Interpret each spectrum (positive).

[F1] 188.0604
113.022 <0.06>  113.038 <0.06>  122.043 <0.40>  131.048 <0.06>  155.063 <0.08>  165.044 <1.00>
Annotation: Not annotated. Elutes at 0.8 min.

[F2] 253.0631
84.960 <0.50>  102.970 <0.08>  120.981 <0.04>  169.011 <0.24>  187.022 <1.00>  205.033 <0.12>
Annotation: No confident match or formula. Elutes at 0.9 min.

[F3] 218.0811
96.044 <1.00> [C5H6NO+ (loss of C7H6O2)]  123.044 <0.78> [C7H7O2+ (loss of C5H5NO)]  137.120 <0.06>  138.055 <0.03>  218.082 <0.10> [C12H12NO3+ precursor]
Annotation: Ion formula C12H12NO3+; adduct and structure open. Confidence 1.00. Elutes at 1.2 min.

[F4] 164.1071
89.022 <0.01>  91.054 <0.01> [C7H7+ (loss of C3H7NO)]  100.024 <0.01>  106.065 <0.01> [C7H8N+ (loss of C3H6O)]  107.073 <0.04> [C7H9N+•]  119.049 <0.01> [C8H7O+ (loss of C2H7N)]  120.081 <0.02> [C8H10N+ (loss of C2H4O)]  121.089 <0.02> [C8H11N+•]  133.084 <0.01>  135.976 <0.01>  136.076 <0.01> [C8H10NO+ (loss of C2H4)]  146.060 <0.01>  146.097 <0.03> [C10H12N+ (loss of H2O)]  164.107 <1.00> [C10H14NO+ precursor]
Annotation: Ion formula C10H14NO+; adduct and structure open. Confidence 1.00. Elutes at 1.1 min.

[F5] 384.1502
81.034 <0.18> [C5H5O+]  85.029 <0.55> [C4H5O2+]  97.029 <0.37> [C5H5O2+]  99.044 <0.14> [C5H7O2+]  103.039 <0.03>  109.029 <0.62> [C6H5O2+]  115.039 <0.03>  127.039 <0.87> [C6H7O3+]  133.050 <0.03>  139.039 <0.03>  145.050 <0.40> [C6H9O4+]  169.050 <0.09> [C8H9O4+]  187.060 <1.00> [C8H11O5+ (loss of C6H15NO6)]  205.071 <0.98> [C8H13O6+ (loss of C6H13NO5)]  331.102 <0.04> [C14H19O9+ (loss of 2 H2O + NH3)]
Annotation: C14H26NO11+; most likely C14H22O11 as [M+NH4]+. No structure assigned. Confidence 0.95. Elutes at 1.0 min.

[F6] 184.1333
85.059 <0.06>  96.044 <0.05> [C5H6NO+ (loss of C5H12O)]  107.086 <0.12> [C8H11+ (loss of C2H7NO2)]  108.081 <0.74> [C7H10N+ (loss of C3H8O2)]  110.060 <0.05> [C6H8NO+ (loss of C4H10O)]  115.039 <0.10>  120.081 <0.06> [C8H10N+ (loss of C2H8O2)]  124.039 <0.07>  124.076 <0.06> [C7H10NO+ (loss of C3H8O)]  126.091 <0.43> [C7H12NO+ (loss of C3H6O)]  127.075 <0.09> [C7H11O2+ (loss of C3H7N)]  138.055 <0.08>  138.091 <0.07> [C8H12NO+ (loss of C2H6O)]  143.034 <0.08>  148.112 <0.07> [C10H14N+ (loss of 2 H2O)]  149.096 <0.08> [C10H13O+ (loss of H2O + NH3)]  152.071 <0.16>  152.107 <0.19> [C9H14NO+ (loss of CH4O)]  166.050 <0.07>  166.086 <0.20>  166.123 <0.37> [C10H16NO+ (loss of H2O)]  184.133 <1.00> [C10H18NO2+ precursor]
Annotation: Ion formula C10H18NO2+; adduct and structure open. Confidence 1.00. Elutes at 0.9 min.

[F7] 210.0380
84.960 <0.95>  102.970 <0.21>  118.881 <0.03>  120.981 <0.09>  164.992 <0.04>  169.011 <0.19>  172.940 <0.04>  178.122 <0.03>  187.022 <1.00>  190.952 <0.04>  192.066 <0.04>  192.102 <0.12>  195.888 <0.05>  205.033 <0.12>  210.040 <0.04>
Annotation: No confident match or formula. Elutes at 0.9 min.

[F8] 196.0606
82.065 <0.07> [C5H8N+ (loss of C4H2O4)]  89.060 <0.06>  99.044 <0.12> [C5H7O2+ (loss of C4H3NO2)]  100.047 <0.10>  108.081 <0.08> [C7H10N+ (loss of C2O4)]  113.964 <0.11>  120.081 <0.07>  122.060 <0.19> [C7H8NO+ (loss of C2H2O3)]  128.079 <0.13>  132.081 <0.08>  136.076 <0.17>  150.055 <0.15> [C8H8NO2+ (loss of CH2O2)]  150.091 <0.22>  152.071 <0.32> [C8H10NO2+ (loss of CO2)]  160.076 <0.10>  164.071 <0.12>  164.107 <0.12>  168.066 <0.74> [C8H10NO3+ (loss of CO)]  178.050 <0.38> [C9H8NO3+ (loss of H2O)]  178.086 <0.54>  178.122 <0.18>  196.060 <1.00> [C9H10NO4+ precursor]
Annotation: Ion formula C9H10NO4+; adduct and structure open. Confidence 1.00. Elutes at 0.9 min.

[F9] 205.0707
81.034 <0.63> [C5H5O+ (loss of C3H8O5)]  81.045 <0.16>  83.049 <0.20> [C5H7O+ (loss of C3H6O5)]  85.029 <1.00> [C4H5O2+ (loss of C4H8O4)]  87.044 <0.13> [C4H7O2+ (loss of C4H6O4)]  97.028 <0.51> [C5H5O2+ (loss of C3H8O4)]  99.044 <0.66> [C5H7O2+ (loss of C3H6O4)]  109.029 <0.37> [C6H5O2+ (loss of C2H8O4)]  115.039 <0.36> [C5H7O3+ (loss of C3H6O3)]  117.055 <0.19> [C5H9O3+ (loss of C3H4O3)]  124.108 <0.09>  127.039 <0.45> [C6H7O3+ (loss of C2H6O3)]  141.055 <0.06> [C7H9O3+ (loss of CH2O2 + H2O)]  143.034 <0.35> [C6H7O4+ (loss of C2H6O2)]  145.050 <0.19> [C6H9O4+ (loss of C2H4O2)]  159.065 <0.09> [C7H11O4+ (loss of CH2O2)]  163.060 <0.05> [C6H11O5+ (loss of C2H2O)]  169.050 <0.06> [C8H9O4+ (loss of 2 H2O)]  177.103 <0.04>  187.061 <0.16> [C8H11O5+ (loss of H2O)]  187.086 <0.06>  205.067 <0.06>
Annotation: Ion formula C8H13O6+; adduct and structure open. Confidence 1.00. Elutes at 1.2 min.

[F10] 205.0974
81.034 <0.20> [C5H5O+ (loss of C6H8N2O)]  81.045 <0.28> [C4H5N2+ (loss of C7H8O2)]  83.049 <0.09>  85.029 <0.41> [C4H5O2+ (loss of C7H8N2)]  87.044 <0.04> [C4H7O2+ (loss of C7H6N2)]  97.029 <0.24> [C5H5O2+ (loss of C6H8N2)]  99.044 <0.26> [C5H7O2+ (loss of C6H6N2)]  109.029 <0.12> [C6H5O2+ (loss of C5H8N2)]  115.039 <0.05>  117.055 <0.08>  127.039 <0.16>  137.060 <0.03> [C8H9O2+ (loss of C3H4N2)]  141.055 <0.03>  143.034 <0.04>  145.050 <0.08>  159.065 <0.03>  163.061 <0.02>  177.102 <0.02> [C10H13N2O+ (loss of CO)]  187.061 <0.05>  187.086 <0.03> [C11H11N2O+ (loss of H2O)]  190.074 <0.05> [C10H10N2O2+•]  205.097 <1.00> [C11H13N2O2+ precursor]
Annotation: Formula only (level 4): C11H12N2O2, [M+H]+. Elutes at 1.5 min.

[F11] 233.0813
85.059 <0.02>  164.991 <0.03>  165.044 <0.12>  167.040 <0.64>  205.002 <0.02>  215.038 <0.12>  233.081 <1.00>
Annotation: No confident match or formula. Elutes at 0.9 min.

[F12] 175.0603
83.049 <0.04>  85.029 <0.11> [C4H5O2+ (loss of C3H6O3)]  87.044 <1.00> [C4H7O2+ (loss of C3H4O3)]  97.029 <0.08> [C5H5O2+ (loss of C2H6O3)]  97.065 <0.04>  99.044 <0.04>  111.044 <0.13> [C6H7O2+ (loss of CH2O2 + H2O)]  115.039 <0.16> [C5H7O3+ (loss of C2H4O2)]  129.055 <0.07> [C6H9O3+ (loss of CH2O2)]  132.026 <0.09>  133.050 <0.13> [C5H9O4+ (loss of C2H2O)]  141.031 <0.04>  157.050 <0.04>  157.076 <0.07>  175.059 <0.19> [C7H11O5+ precursor]
Annotation: Ion formula C7H11O5+; adduct and structure open. Confidence 1.00. Elutes at 1.7 min.

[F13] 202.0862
83.049 <0.02> [C5H7O+ (loss of C7H5NO)]  95.049 <0.02> [C6H7O+ (loss of C6H5NO)]  96.045 <0.38> [C5H6NO+ (loss of C7H6O)]  99.044 <0.02> [C5H7O2+ (loss of C7H5N)]  100.076 <0.02>  107.049 <0.38> [C7H7O+ (loss of C5H5NO)]  114.055 <0.02> [C5H8NO2+ (loss of C7H4)]  125.060 <0.02> [C7H9O2+ (loss of C5H3N)]  126.079 <0.02>  128.071 <0.02>  130.065 <0.09> [C9H8N+ (loss of C3H4O2)]  139.076 <0.02>  142.050 <0.03>  142.087 <0.02>  156.064 <0.02>  167.071 <0.03>  184.060 <0.03>  184.075 <0.03> [C12H10NO+ (loss of H2O)]  184.096 <0.04>  184.134 <0.03>  185.082 <0.03>  202.086 <1.00> [C12H12NO2+ precursor]
Annotation: Ion formula C12H12NO2+; adduct and structure open. Confidence 0.98. Elutes at 1.2 min.

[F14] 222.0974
81.034 <0.09> [C5H5O+ (loss of C3H11NO5)]  87.044 <0.05> [C4H7O2+ (loss of C4H9NO4)]  97.029 <0.13> [C5H5O2+ (loss of C3H11NO4)]  99.044 <0.12> [C5H7O2+ (loss of C3H9NO4)]  113.060 <0.04>  115.039 <0.28> [C5H7O3+ (loss of C3H9NO3)]  117.055 <0.03>  127.039 <0.05> [C6H7O3+ (loss of C2H9NO3)]  141.055 <0.07> [C7H9O3+ (loss of CH7NO3)]  143.034 <1.00> [C6H7O4+ (loss of C2H9NO2)]  145.050 <0.06> [C6H9O4+ (loss of C2H7NO2)]  159.065 <0.20> [C7H11O4+ (loss of CH5NO2)]  161.045 <0.05> [C6H9O5+ (loss of C2H7NO)]  162.091 <0.05>  163.039 <0.03>  169.050 <0.07> [C8H9O4+ (loss of 2 H2O + NH3)]  176.071 <0.03>  176.106 <0.06>  187.060 <0.28> [C8H11O5+ (loss of H2O + NH3)]  204.064 <0.05>  204.100 <0.14>  205.071 <0.36> [C8H13O6+ (loss of NH3)]
Annotation: C8H16NO6+; most likely C8H12O6 as [M+NH4]+. No structure assigned. Confidence 0.98. Elutes at 1.2 min.

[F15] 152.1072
79.055 <0.01> [C6H7+ (loss of C3H7NO)]  81.034 <0.01> [C5H5O+ (loss of C4H9N)]  88.023 <0.01>  91.054 <0.01> [C7H7+ (loss of C2H7NO)]  93.070 <0.03> [C7H9+ (loss of C2H5NO)]  94.065 <0.02> [C6H8N+ (loss of C3H6O)]  95.049 <0.01> [C6H7O+ (loss of C3H7N)]  96.044 <0.01> [C5H6NO+ (loss of C4H8)]  106.065 <0.01> [C7H8N+ (loss of C2H6O)]  107.049 <0.02> [C7H7O+ (loss of C2H7N)]  107.086 <0.04> [C8H11+ (loss of CH3NO)]  108.081 <0.08> [C7H10N+ (loss of C2H4O)]  110.060 <0.02> [C6H8NO+ (loss of C3H6)]  110.097 <0.01>  117.070 <0.04> [C9H9+ (loss of H2O + NH3)]  120.081 <0.01> [C8H10N+ (loss of CH4O)]  124.076 <0.06> [C7H10NO+ (loss of C2H4)]  124.112 <0.04> [C8H14N+ (loss of CO)]  134.060 <0.01>  134.097 <0.20> [C9H12N+ (loss of H2O)]  135.080 <0.02> [C9H11O+ (loss of NH3)]  152.107 <1.00> [C9H14NO+ precursor]
Annotation: Ion formula C9H14NO+; adduct and structure open. Confidence 1.00. Elutes at 1.3 min.

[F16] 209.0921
81.070 <0.08> [C6H9+ (loss of C4H4N2O3)]  83.049 <0.10> [C5H7O+ (loss of C5H6N2O2)]  84.045 <0.25> [C4H6NO+ (loss of C6H7NO2)]  85.065 <0.07> [C5H9O+ (loss of C5H4N2O2)]  87.044 <0.13> [C4H7O2+ (loss of C6H6N2O)]  89.060 <0.07> [C4H9O2+ (loss of C6H4N2O)]  95.086 <0.11> [C7H11+ (loss of C3H2N2O3)]  97.065 <0.07> [C6H9O+ (loss of C4H4N2O2)]  99.044 <0.31> [C5H7O2+ (loss of C5H6N2O)]  103.039 <0.23> [C4H7O3+ (loss of C6H6N2)]  109.076 <0.13> [C6H9N2+ (loss of C4H4O3)]  113.060 <0.12> [C6H9O2+ (loss of C4H4N2O)]  123.081 <0.08> [C8H11O+ (loss of C2H2N2O2)]  141.091 <0.31> [C8H13O2+ (loss of C2N2O)]  149.071 <0.09> [C8H9N2O+ (loss of C2H4O2)]  163.098 <0.06>  164.071 <0.07> [C9H10NO2+ (loss of CH3NO)]  167.081 <0.09> [C8H11N2O2+ (loss of C2H2O)]  181.097 <1.00> [C9H13N2O2+ (loss of CO)]  191.081 <0.09> [C10H11N2O2+ (loss of H2O)]  191.118 <0.20>  209.093 <0.67> [C10H13N2O3+ precursor]
Annotation: Ion formula C10H13N2O3+; adduct and structure open. Confidence 0.98. Elutes at 1.2 min.

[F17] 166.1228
120.081 <0.17> [C8H10N+ (loss of C2H6O)]  133.089 <0.08>  148.112 <1.00> [C10H14N+ (loss of H2O)]  166.123 <0.47> [C10H16NO+ precursor]
Annotation: Ion formula C10H16NO+; adduct and structure open. Confidence 1.00. Elutes at 1.3 min.

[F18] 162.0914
84.960 <0.06>  98.096 <0.01>  102.970 <0.01>  106.065 <0.03> [C7H8N+ (loss of C3H4O)]  116.071 <0.01>  118.028 <0.01> [C7H4NO+ (loss of C3H8)]  118.065 <0.01> [C8H8N+ (loss of C2H4O)]  119.017 <0.01>  120.081 <0.21> [C8H10N+ (loss of C2H2O)]  128.023 <0.01>  130.028 <0.01>  134.061 <0.03> [C8H8NO+ (loss of C2H4)]  134.072 <0.04> [C9H10O+•]  134.096 <0.05> [C9H12N+ (loss of CO)]  139.033 <0.02>  144.081 <0.04> [C10H10N+ (loss of H2O)]  147.068 <0.02>  147.080 <0.04>  162.092 <1.00> [C10H12NO+ precursor]
Annotation: Ion formula C10H12NO+; adduct and structure open. Confidence 0.99. Elutes at 1.2 min.

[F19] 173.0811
81.070 <1.00> [C6H9+ (loss of C2H4O4)]  83.049 <0.10> [C5H7O+ (loss of C3H6O3)]  85.029 <0.07> [C4H5O2+ (loss of C4H8O2)]  93.070 <0.07> [C7H9+ (loss of CH4O4)]  95.049 <0.34> [C6H7O+ (loss of C2H6O3)]  99.044 <0.30> [C5H7O2+ (loss of C3H6O2)]  100.112 <0.09>  109.065 <0.32> [C7H9O+ (loss of CH2O2 + H2O)]  111.044 <0.23> [C6H7O2+ (loss of C2H6O2)]  113.024 <0.10> [C5H5O3+ (loss of C3H8O)]  113.060 <0.07> [C6H9O2+ (loss of C2H4O2)]  114.092 <0.21>  122.019 <0.35>  127.039 <0.12> [C6H7O3+ (loss of C2H6O)]  127.076 <0.16> [C7H11O2+ (loss of CH2O2)]  132.004 <0.08>  137.060 <0.36> [C8H9O2+ (loss of 2 H2O)]  150.014 <0.63>  155.034 <0.07>  155.071 <0.16> [C8H11O3+ (loss of H2O)]  156.138 <0.08>  173.081 <0.21> [C8H13O4+ precursor]
Annotation: Ion formula C8H13O4+; adduct and structure open. Confidence 1.00. Elutes at 1.3 min.

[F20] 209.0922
84.045 <0.27> [C4H6NO+ (loss of C6H7NO2)]  87.044 <0.19> [C4H7O2+ (loss of C6H6N2O)]  89.060 <0.08> [C4H9O2+ (loss of C6H4N2O)]  103.039 <0.23> [C4H7O3+ (loss of C6H6N2)]  103.075 <0.04>  163.097 <0.10>  181.097 <1.00> [C9H13N2O2+ (loss of CO)]  191.118 <0.06>  209.093 <0.42> [C10H13N2O3+ precursor]
Annotation: Ion formula C10H13N2O3+; adduct and structure open. Confidence 0.99. Elutes at 1.8 min.

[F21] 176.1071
81.034 <0.01> [C5H5O+ (loss of C6H9N)]  97.008 <0.01>  106.992 <0.01>  113.060 <0.02>  116.071 <0.01>  120.081 <0.05> [C8H10N+ (loss of C3H4O)]  125.003 <0.04>  132.026 <0.03>  134.097 <0.26> [C9H12N+ (loss of C2H2O)]  141.031 <0.01>  141.055 <0.02>  147.068 <0.01>  148.076 <0.01> [C9H10NO+ (loss of C2H4)]  148.112 <0.02> [C10H14N+ (loss of CO)]  158.003 <0.01>  158.060 <0.10>  158.097 <0.03> [C11H12N+ (loss of H2O)]  159.066 <0.03>  161.047 <0.03>  161.083 <0.01>  161.095 <0.01>  176.107 <1.00> [C11H14NO+ precursor]
Annotation: Ion formula C11H14NO+; adduct and structure open. Confidence 0.98. Elutes at 1.8 min.

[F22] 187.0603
81.034 <0.72> [C5H5O+ (loss of C3H6O4)]  83.049 <0.16> [C5H7O+ (loss of C3H4O4)]  85.029 <0.28> [C4H5O2+ (loss of C4H6O3)]  86.060 <0.11>  87.044 <0.33> [C4H7O2+ (loss of C4H4O3)]  95.049 <0.49> [C6H7O+ (loss of C2H4O4)]  97.029 <0.24> [C5H5O2+ (loss of C3H6O3)]  97.065 <0.11> [C6H9O+ (loss of C2H2O4)]  99.044 <0.54> [C5H7O2+ (loss of C3H4O3)]  109.029 <0.21> [C6H5O2+ (loss of C2H6O3)]  109.065 <0.10> [C7H9O+ (loss of CH2O4)]  113.060 <0.29> [C6H9O2+ (loss of C2H2O3)]  123.044 <0.28> [C7H7O2+ (loss of CH2O2 + H2O)]  123.080 <0.10>  127.039 <0.42> [C6H7O3+ (loss of C2H4O2)]  130.065 <0.16>  141.055 <1.00> [C7H9O3+ (loss of CH2O2)]  145.050 <0.09> [C6H9O4+ (loss of C2H2O)]  151.039 <0.13> [C8H7O3+ (loss of 2 H2O)]  151.076 <0.10>  169.050 <0.31> [C8H9O4+ (loss of H2O)]  187.061 <0.44> [C8H11O5+ precursor]
Annotation: Ion formula C8H11O5+; adduct and structure open. Confidence 0.99. Elutes at 1.4 min.

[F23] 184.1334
86.060 <0.14> [C4H8NO+ (loss of C6H10O)]  95.049 <0.07> [C6H7O+ (loss of C4H11NO)]  96.081 <0.07> [C6H10N+ (loss of C4H8O2)]  99.044 <0.07> [C5H7O2+ (loss of C5H11N)]  107.086 <0.12> [C8H11+ (loss of C2H7NO2)]  108.081 <0.12> [C7H10N+ (loss of C3H8O2)]  109.065 <0.06> [C7H9O+ (loss of C3H9NO)]  110.060 <0.10> [C6H8NO+ (loss of C4H10O)]  110.097 <0.32> [C7H12N+ (loss of C3H6O2)]  113.964 <0.09>  124.076 <0.10> [C7H10NO+ (loss of C3H8O)]  124.112 <0.19> [C8H14N+ (loss of C2H4O2)]  125.060 <0.06> [C7H9O2+ (loss of C3H9N)]  127.076 <0.19> [C7H11O2+ (loss of C3H7N)]  138.055 <0.09>  140.023 <0.09>  152.071 <0.14>  152.107 <0.45> [C9H14NO+ (loss of CH4O)]  166.049 <0.09>  166.086 <0.29>  166.123 <0.38> [C10H16NO+ (loss of H2O)]  184.133 <1.00> [C10H18NO2+ precursor]
Annotation: Ion formula C10H18NO2+; adduct and structure open. Confidence 0.99. Elutes at 1.4 min.

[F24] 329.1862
79.055 <0.03>  80.050 <0.04>  84.081 <0.08> [C5H10N+]  106.065 <0.04> [C7H8N+]  107.049 <0.09> [C7H7O+]  135.044 <0.14> [C8H7O2+ (loss of C11H18N2O)]  149.060 <0.08> [C9H9O2+ (loss of C10H16N2O)]  163.123 <1.00> [C10H15N2+ (loss of C9H10O3)]  167.070 <0.44> [C9H11O3+ (loss of C10H14N2)]
Annotation: C19H25N2O3+; most likely C19H24N2O3 as [M+H]+. No structure assigned. Confidence 0.75. Elutes at 0.9 min.

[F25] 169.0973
81.034 <0.06> [C5H5O+ (loss of C3H8N2O)]  81.070 <0.12> [C6H9+ (loss of C2H4N2O2)]  95.049 <0.24> [C6H7O+ (loss of C2H6N2O)]  95.060 <0.10> [C5H7N2+ (loss of C3H6O2)]  95.086 <0.12> [C7H11+ (loss of CH2N2O2)]  98.060 <0.10> [C5H8NO+ (loss of C3H5NO)]  105.070 <0.06>  109.029 <0.11> [C6H5O2+ (loss of C2H8N2)]  109.065 <0.21> [C7H9O+ (loss of CH4N2O)]  109.076 <0.09> [C6H9N2+ (loss of C2H4O2)]  111.044 <0.09> [C6H7O2+ (loss of C2H6N2)]  123.044 <0.24> [C7H7O2+ (loss of CH6N2)]  123.081 <0.20>  127.039 <0.07>  141.055 <0.10>  141.091 <0.09>  141.102 <0.07> [C7H13N2O+ (loss of CO)]  151.039 <0.09>  151.075 <0.16>  151.087 <0.08> [C8H11N2O+ (loss of H2O)]  151.123 <0.18>  169.098 <1.00> [C8H13N2O2+ precursor]
Annotation: Ion formula C8H13N2O2+; adduct and structure open. Confidence 0.99. Elutes at 1.8 min.

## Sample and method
Source given for the study: environmental samples
Acquired on: Q Exactive
This injection: material: aerosol filter extract
Project: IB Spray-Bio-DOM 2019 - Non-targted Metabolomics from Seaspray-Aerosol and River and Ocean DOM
